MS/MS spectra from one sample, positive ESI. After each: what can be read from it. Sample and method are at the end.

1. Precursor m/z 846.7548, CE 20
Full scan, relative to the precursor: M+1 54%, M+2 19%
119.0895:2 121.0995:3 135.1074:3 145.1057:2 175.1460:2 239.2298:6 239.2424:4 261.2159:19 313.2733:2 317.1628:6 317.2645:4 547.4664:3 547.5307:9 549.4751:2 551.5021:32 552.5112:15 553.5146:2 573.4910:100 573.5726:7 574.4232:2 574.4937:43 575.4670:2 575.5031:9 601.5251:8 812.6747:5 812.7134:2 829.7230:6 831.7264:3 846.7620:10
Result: triacylglycerol; TG 50:3; C53H96O6; [M+NH4]+. Observed at 8.2 min.
Peaks: m/z 551.5021 C35H67O4+; m/z 575.5031 C37H67O4+; m/z 846.7620 C53H100NO6+ precursor

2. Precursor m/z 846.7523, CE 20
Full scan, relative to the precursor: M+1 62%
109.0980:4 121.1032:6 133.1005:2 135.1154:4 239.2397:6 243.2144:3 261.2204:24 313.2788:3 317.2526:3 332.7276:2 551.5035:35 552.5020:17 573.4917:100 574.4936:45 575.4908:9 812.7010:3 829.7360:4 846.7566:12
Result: [M+NH4]+ of TG 50:3, C53H96O6 (rule-based lipid annotation). Observed at 8.2 min.
Peaks: m/z 261.2204 C18H29O+; m/z 551.5035 C35H67O4+; m/z 846.7566 C53H100NO6+ precursor

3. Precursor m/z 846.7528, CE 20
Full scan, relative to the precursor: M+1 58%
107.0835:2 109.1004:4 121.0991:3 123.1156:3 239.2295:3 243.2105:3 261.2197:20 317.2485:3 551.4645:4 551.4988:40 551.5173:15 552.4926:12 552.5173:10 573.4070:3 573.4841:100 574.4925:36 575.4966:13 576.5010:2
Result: [M+NH4]+ of TG 50:3, C53H96O6 (rule-based lipid annotation). Sum composition; the individual chains are not resolved. Observed at 8.2 min.
Peaks: m/z 551.4645 C34H63O5+; m/z 574.4925 C37H66O4+•

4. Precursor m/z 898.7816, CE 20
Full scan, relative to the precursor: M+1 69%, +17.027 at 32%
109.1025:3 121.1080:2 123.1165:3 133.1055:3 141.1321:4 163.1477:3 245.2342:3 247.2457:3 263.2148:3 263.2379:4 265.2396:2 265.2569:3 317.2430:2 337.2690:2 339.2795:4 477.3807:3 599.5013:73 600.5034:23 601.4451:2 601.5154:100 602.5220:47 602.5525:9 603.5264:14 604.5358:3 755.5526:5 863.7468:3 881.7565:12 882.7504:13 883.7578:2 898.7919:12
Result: Level 3: TG 54:5 | C57H100O6 | [M+NH4]+. Only the total of carbons and double bonds is known. Observed at 8.3 min.
Peaks: m/z 263.2379 C18H31O+; m/z 599.5013 C39H67O4+; m/z 602.5525 C39H72NO3+; m/z 881.7565 C57H101O6+ loss of NH3; m/z 882.7504 C56H100NO6+ loss of CH4; m/z 898.7919 C57H104NO6+ precursor

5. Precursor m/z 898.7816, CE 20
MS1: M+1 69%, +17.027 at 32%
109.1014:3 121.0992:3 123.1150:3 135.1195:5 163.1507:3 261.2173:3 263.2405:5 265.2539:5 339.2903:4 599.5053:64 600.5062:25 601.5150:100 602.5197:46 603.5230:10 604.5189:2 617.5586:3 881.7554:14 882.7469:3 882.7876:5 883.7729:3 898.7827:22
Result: Level 3: TG 54:5 | C57H100O6 | [M+NH4]+. Observed at 8.3 min.
Peaks: m/z 265.2539 C18H33O+; m/z 339.2903 C21H39O3+; m/z 599.5053 C39H67O4+; m/z 881.7554 C57H101O6+ loss of NH3; m/z 898.7827 C57H104NO6+ precursor

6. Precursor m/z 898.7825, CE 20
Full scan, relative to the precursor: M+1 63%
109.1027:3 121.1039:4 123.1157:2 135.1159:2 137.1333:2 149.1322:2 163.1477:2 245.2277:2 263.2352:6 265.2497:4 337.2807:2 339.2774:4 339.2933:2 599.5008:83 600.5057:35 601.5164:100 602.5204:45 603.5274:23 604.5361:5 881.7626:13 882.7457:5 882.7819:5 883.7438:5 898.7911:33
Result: [M+NH4]+ of TG 54:5, C57H100O6 (rule-based lipid annotation). Observed at 8.3 min.
Peaks: m/z 599.5008 C39H67O4+; m/z 601.5164 C39H69O4+; m/z 881.7626 C57H101O6+ loss of NH3; m/z 898.7911 C57H104NO6+ precursor

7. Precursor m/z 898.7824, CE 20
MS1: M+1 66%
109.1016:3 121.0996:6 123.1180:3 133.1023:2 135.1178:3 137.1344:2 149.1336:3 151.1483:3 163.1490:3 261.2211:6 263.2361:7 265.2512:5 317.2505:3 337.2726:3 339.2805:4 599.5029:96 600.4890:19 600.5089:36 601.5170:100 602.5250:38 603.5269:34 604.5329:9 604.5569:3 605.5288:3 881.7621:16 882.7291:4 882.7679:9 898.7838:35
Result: [M+NH4]+ of TG 54:5, C57H100O6 (rule-based lipid annotation). Observed at 8.3 min.
Peaks: m/z 261.2211 C18H29O+; m/z 263.2361 C18H31O+; m/z 265.2512 C18H33O+; m/z 599.5029 C39H67O4+; m/z 601.5170 C39H69O4+; m/z 602.5250 C39H70O4+•; m/z 881.7621 C57H101O6+ loss of NH3; m/z 898.7838 C57H104NO6+ precursor

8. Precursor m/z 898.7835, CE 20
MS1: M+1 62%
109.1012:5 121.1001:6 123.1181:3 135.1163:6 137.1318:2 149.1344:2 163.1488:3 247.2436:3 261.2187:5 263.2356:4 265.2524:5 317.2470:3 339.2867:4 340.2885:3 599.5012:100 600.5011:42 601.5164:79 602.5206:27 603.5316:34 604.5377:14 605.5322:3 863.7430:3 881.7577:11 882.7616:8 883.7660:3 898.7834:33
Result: Composition C57H104NO6+; not identified further. Likely class: Glycerolipids. Observed at 8.3 min.
Peaks: m/z 109.1012 C8H13+; m/z 135.1163 C10H15+; m/z 265.2524 C18H33O+; m/z 599.5012 C39H67O4+; m/z 600.5011 C38H66NO4+; m/z 601.5164 C39H69O4+; m/z 603.5316 C39H71O4+; m/z 881.7577 C57H101O6+ loss of NH3; m/z 898.7834 C57H104NO6+ precursor

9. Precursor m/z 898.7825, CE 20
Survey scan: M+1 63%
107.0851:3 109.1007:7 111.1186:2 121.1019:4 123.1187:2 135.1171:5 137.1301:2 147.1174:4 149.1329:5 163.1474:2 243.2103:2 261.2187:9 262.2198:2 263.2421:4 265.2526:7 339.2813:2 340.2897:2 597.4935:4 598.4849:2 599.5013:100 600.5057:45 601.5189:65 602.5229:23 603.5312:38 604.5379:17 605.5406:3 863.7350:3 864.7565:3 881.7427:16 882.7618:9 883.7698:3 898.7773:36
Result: [M+NH4]+ of TG 54:5, C57H100O6 (rule-based lipid annotation). Observed at 8.3 min.
Peaks: m/z 109.1007 C8H13+; m/z 135.1171 C10H15+; m/z 149.1329 C11H17+; m/z 265.2526 C18H33O+; m/z 599.5013 C39H67O4+; m/z 601.5189 C39H69O4+; m/z 898.7773 C57H104NO6+ precursor

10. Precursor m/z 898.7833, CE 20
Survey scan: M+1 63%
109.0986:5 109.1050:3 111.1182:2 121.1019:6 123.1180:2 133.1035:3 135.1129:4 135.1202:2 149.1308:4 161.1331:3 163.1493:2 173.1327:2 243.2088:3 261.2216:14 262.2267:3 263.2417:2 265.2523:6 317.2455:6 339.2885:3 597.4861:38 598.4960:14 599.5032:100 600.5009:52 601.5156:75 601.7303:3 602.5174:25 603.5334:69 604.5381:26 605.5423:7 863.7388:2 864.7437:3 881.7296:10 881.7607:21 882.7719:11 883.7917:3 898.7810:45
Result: Composition C57H104NO6+; not identified further. Likely class: Glycerolipids. Observed at 8.4 min.
Peaks: m/z 261.2216 C18H29O+; m/z 265.2523 C18H33O+; m/z 597.4861 C39H65O4+; m/z 598.4960 C39H66O4+•; m/z 599.5032 C39H67O4+; m/z 600.5009 C38H66NO4+; m/z 603.5334 C39H71O4+; m/z 881.7607 C57H101O6+ loss of NH3; m/z 882.7719 C57H102O6+•; m/z 898.7810 C57H104NO6+ precursor

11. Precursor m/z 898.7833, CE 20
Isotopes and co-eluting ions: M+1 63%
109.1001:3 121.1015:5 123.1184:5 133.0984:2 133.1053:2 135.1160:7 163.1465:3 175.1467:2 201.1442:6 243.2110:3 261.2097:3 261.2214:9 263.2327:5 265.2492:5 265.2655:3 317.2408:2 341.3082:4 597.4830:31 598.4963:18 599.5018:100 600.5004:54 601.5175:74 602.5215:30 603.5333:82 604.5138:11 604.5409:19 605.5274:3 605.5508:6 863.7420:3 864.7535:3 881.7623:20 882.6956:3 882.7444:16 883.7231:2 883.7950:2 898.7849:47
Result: Composition C57H104NO6+; not identified further. Likely class: Glycerolipids. Observed at 8.4 min.
Peaks: m/z 135.1160 C10H15+; m/z 261.2214 C18H29O+; m/z 598.4963 C39H66O4+•; m/z 599.5018 C39H67O4+; m/z 600.5004 C38H66NO4+; m/z 601.5175 C39H69O4+; m/z 603.5333 C39H71O4+; m/z 604.5409 C39H72O4+•; m/z 605.5508 C39H73O4+; m/z 881.7623 C57H101O6+ loss of NH3; m/z 898.7849 C57H104NO6+ precursor

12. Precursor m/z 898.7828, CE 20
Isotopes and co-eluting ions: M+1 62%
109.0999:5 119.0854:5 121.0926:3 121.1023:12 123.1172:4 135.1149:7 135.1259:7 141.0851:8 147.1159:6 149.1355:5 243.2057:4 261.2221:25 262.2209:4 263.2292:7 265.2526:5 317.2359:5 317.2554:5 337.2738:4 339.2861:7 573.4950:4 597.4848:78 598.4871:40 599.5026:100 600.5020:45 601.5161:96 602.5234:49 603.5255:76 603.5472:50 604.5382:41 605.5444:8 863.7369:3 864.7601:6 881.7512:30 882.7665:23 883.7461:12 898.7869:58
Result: Composition C57H104NO6+; not identified further. Likely class: Glycerolipids. Observed at 8.4 min.
Peaks: m/z 119.0854 C9H11+; m/z 123.1172 C9H15+; m/z 147.1159 C11H15+; m/z 261.2221 C18H29O+; m/z 265.2526 C18H33O+; m/z 597.4848 C39H65O4+; m/z 599.5026 C39H67O4+; m/z 600.5020 C38H66NO4+; m/z 601.5161 C39H69O4+; m/z 603.5255 C38H69NO4+•; m/z 882.7665 C57H102O6+•; m/z 898.7869 C57H104NO6+ precursor

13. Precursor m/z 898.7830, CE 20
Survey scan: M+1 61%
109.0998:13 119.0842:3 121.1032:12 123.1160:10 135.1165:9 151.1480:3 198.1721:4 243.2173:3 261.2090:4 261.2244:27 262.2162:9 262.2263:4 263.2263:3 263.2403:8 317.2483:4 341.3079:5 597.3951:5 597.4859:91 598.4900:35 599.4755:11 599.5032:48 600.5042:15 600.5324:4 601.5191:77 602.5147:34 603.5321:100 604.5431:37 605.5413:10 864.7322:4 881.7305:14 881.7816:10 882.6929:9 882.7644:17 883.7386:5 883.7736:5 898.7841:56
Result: Composition C57H104NO6+; not identified further. Likely class: Glycerolipids. Observed at 8.4 min.
Peaks: m/z 123.1160 C9H15+; m/z 135.1165 C10H15+; m/z 262.2162 C17H28NO+; m/z 317.2483 C21H33O2+; m/z 597.4859 C39H65O4+; m/z 599.5032 C39H67O4+; m/z 601.5191 C39H69O4+; m/z 602.5147 C38H68NO4+; m/z 603.5321 C39H71O4+; m/z 604.5431 C39H72O4+•; m/z 882.7644 C57H102O6+•; m/z 898.7841 C57H104NO6+ precursor

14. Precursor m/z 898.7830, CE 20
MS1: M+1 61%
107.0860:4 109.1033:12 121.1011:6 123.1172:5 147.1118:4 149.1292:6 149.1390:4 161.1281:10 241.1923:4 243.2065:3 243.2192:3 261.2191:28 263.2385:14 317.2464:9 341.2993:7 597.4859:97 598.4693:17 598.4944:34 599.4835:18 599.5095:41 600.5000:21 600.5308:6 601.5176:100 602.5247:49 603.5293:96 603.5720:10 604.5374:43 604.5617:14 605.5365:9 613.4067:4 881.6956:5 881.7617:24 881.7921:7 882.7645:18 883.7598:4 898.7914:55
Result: Composition C57H104NO6+; not identified further. Likely class: Glycerolipids. Observed at 8.4 min.
Peaks: m/z 123.1172 C9H15+; m/z 317.2464 C21H33O2+; m/z 597.4859 C39H65O4+; m/z 598.4944 C39H66O4+•; m/z 600.5000 C38H66NO4+; m/z 601.5176 C39H69O4+; m/z 602.5247 C39H70O4+•; m/z 603.5720 C40H75O3+; m/z 881.7617 C57H101O6+ loss of NH3; m/z 882.7645 C57H102O6+•; m/z 898.7914 C57H104NO6+ precursor

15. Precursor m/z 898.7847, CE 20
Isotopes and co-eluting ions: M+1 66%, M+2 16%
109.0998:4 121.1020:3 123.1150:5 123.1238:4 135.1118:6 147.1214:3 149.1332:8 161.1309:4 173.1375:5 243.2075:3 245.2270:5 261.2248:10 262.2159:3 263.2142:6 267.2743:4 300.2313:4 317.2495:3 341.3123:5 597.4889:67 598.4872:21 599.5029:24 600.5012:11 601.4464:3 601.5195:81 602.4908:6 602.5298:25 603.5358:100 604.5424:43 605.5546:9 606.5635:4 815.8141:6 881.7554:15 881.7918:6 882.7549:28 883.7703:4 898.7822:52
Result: Composition C57H104NO6+; not identified further. Likely class: Glycerolipids. Observed at 8.4 min.
Peaks: m/z 149.1332 C11H17+; m/z 245.2270 C18H29+; m/z 597.4889 C39H65O4+; m/z 599.5029 C39H67O4+; m/z 600.5012 C38H66NO4+; m/z 601.5195 C39H69O4+; m/z 602.5298 C39H70O4+•; m/z 603.5358 C39H71O4+; m/z 604.5424 C39H72O4+•; m/z 881.7554 C57H101O6+ loss of NH3; m/z 882.7549 C56H100NO6+ loss of CH4; m/z 898.7822 C57H104NO6+ precursor

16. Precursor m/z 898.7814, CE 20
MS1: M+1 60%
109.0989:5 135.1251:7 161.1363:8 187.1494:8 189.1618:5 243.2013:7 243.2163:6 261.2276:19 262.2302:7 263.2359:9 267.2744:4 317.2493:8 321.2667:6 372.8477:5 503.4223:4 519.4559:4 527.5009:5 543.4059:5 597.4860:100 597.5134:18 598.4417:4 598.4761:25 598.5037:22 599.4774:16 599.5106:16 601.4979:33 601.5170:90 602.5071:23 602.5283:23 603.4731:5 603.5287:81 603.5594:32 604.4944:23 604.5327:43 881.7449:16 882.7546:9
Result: Composition C57H104NO6+; not identified further. Likely class: Glycerolipids. Observed at 8.5 min.
Peaks: m/z 263.2359 C18H31O+; m/z 317.2493 C21H33O2+; m/z 527.5009 C33H67O4+; m/z 543.4059 C34H55O5+; m/z 597.4860 C39H65O4+; m/z 597.5134 C39H67NO3+•; m/z 598.5037 C35H68NO6+; m/z 601.5170 C39H69O4+; m/z 602.5283 C39H70O4+•; m/z 603.5594 C39H73NO3+•; m/z 604.4944 C37H66NO5+; m/z 604.5327 C38H70NO4+; m/z 882.7546 C56H100NO6+ loss of CH4

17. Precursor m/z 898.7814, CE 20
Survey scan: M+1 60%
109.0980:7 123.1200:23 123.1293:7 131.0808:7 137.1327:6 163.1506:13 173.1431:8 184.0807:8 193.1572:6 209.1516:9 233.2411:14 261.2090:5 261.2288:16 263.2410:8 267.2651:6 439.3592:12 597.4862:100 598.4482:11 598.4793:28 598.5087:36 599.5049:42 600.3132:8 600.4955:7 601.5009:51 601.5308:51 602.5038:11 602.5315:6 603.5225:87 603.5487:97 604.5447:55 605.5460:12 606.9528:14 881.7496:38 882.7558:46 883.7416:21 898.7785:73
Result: Precursor ion composition C57H104NO6+; no structure assigned. Observed at 8.5 min.
Peaks: m/z 137.1327 C10H17+; m/z 184.0807 C5H14NO6+; m/z 439.3592 C30H47O2+; m/z 597.4862 C39H65O4+; m/z 599.5049 C39H67O4+; m/z 600.4955 C38H66NO4+; m/z 603.5225 C38H69NO4+•; m/z 604.5447 C39H72O4+•; m/z 882.7558 C56H100NO6+ loss of CH4; m/z 898.7785 C57H104NO6+ precursor

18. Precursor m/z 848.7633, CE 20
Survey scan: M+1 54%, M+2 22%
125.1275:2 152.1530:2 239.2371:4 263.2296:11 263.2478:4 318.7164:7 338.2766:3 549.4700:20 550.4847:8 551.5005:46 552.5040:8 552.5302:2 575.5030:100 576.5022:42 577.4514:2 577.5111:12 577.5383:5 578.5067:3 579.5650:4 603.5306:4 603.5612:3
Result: triacylglycerol; TG 50:2; C53H98O6; [M+NH4]+. Observed at 8.5 min.
Peaks: m/z 550.4847 C34H64NO4+; m/z 551.5005 C35H67O4+; m/z 575.5030 C37H67O4+

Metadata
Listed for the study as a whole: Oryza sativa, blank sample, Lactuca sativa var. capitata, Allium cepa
Instrument: Waters Xevo G2 Q-Tof
Sample: cultivar: Naga tougan; tissue: leaf, stem; growth med: soil (promix and vermiculite); organism: Benincasa hispida
Study: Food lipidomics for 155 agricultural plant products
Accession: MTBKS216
